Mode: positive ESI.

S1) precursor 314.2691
81.0701 <3191> = C6H9+,
95.0856 <2494> = C7H11+,
107.0857 <2581> = C8H11+,
109.1013 <3621> = C8H13+,
123.1170 <4817> = C9H15+,
133.1013 <2244> = C10H13+,
135.1170 <2805> = C10H15+,
153.1276 <3088> = C10H17O+,
170.1178 <3489> = C9H16NO2+,
172.1334 <3289> = C9H18NO2+,
186.1491 <3203> = C10H20NO2+,
187.1331 <5815> = C10H19O3+,
279.2323 <10000> = C18H31O2+ (loss of H2O + NH3),
296.2589 <5728> = C18H34NO2+ (loss of H2O)
ID: Composition C18H36NO3+; not identified further. Retention 9.4 min.

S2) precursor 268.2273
81.0701 <3726> = C6H9+,
85.0650 <973> = C5H9O+,
95.0857 <5703> = C7H11+,
107.0858 <1043> = C8H11+,
109.1014 <3408> = C8H13+,
121.1013 <1431> = C9H13+,
123.1170 <1406> = C9H15+,
135.1169 <1167> = C10H15+,
147.1171 <1400> = C11H15+,
149.1329 <963> = C11H17+,
215.1801 <1450> = C16H23+ (loss of 2 H2O + NH3),
233.1908 <1497> = C16H25O+ (loss of H2O + NH3),
251.2009 <10000> = C16H27O2+ (loss of NH3),
268.2276 <3889> = C16H30NO2+ precursor
ID: Composition C16H30NO2+; not identified further. Retention 9.3 min.

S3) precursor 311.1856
111.0442 <378>,
153.0547 <878> = C8H9O3+,
181.0494 <451> = C9H9O4+,
191.1068 <550> = C12H15O2+,
209.1174 <10000> = C12H17O3+,
211.1120 <974> = C15H15O+,
237.1124 <8413> = C13H17O4+ (loss of C4H10O),
251.1440 <546>,
255.1228 <1646> = C13H19O5+ (loss of C4H8),
266.1841 <602>,
293.1527 <610>,
293.1762 <610>,
294.2147 <1026>,
311.1888 <443> = C17H27O5+ precursor
ID: Tentative composition C17H27O5+. Retention 9.3 min.

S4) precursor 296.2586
81.0702 <3708> = C6H9+,
83.0858 <2180> = C6H11+,
93.0701 <2416> = C7H9+,
95.0857 <4561> = C7H11+,
107.0856 <2629> = C8H11+,
109.1013 <3699> = C8H13+,
121.1013 <2703> = C9H13+,
135.1169 <4097> = C10H15+,
153.1276 <4939> = C10H17O+,
233.2269 <1698> = C17H29+ (loss of CH5NO2),
243.2113 <1393> = C18H27+ (loss of 2 H2O + NH3),
261.2217 <3069> = C18H29O+ (loss of H2O + NH3),
279.2322 <10000> = C18H31O2+ (loss of NH3),
296.2588 <2815> = C18H34NO2+ precursor
ID: Composition C18H34NO2+; not identified further. Retention 9.4 min.

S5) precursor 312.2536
86.0966 <1721> = C5H12N+,
112.0758 <5894> = C6H10NO+,
130.1592 <10000> = C8H20N+,
155.1180 <6597>,
183.1136 <8555>,
198.1252 <3020>,
210.1209 <1573>,
227.1758 <2810>,
238.1153 <1392>,
239.0917 <5020>,
277.2164 <8511> = C18H29O2+ (loss of H2O + NH3),
294.2432 <2998> = C18H32NO2+ (loss of H2O),
295.1549 <2250>,
295.2267 <4182> = C18H31O3+ (loss of NH3)
ID: Composition C18H34NO3+; not identified further. Retention 9.3 min.

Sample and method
Source given for the study: Ocean Environmental Samples
Instrument: Q Exactive
Sample metadata: method: Q Exactive LC-MS
Study: 220420 PlumesBlooms EnvMetabOrbi
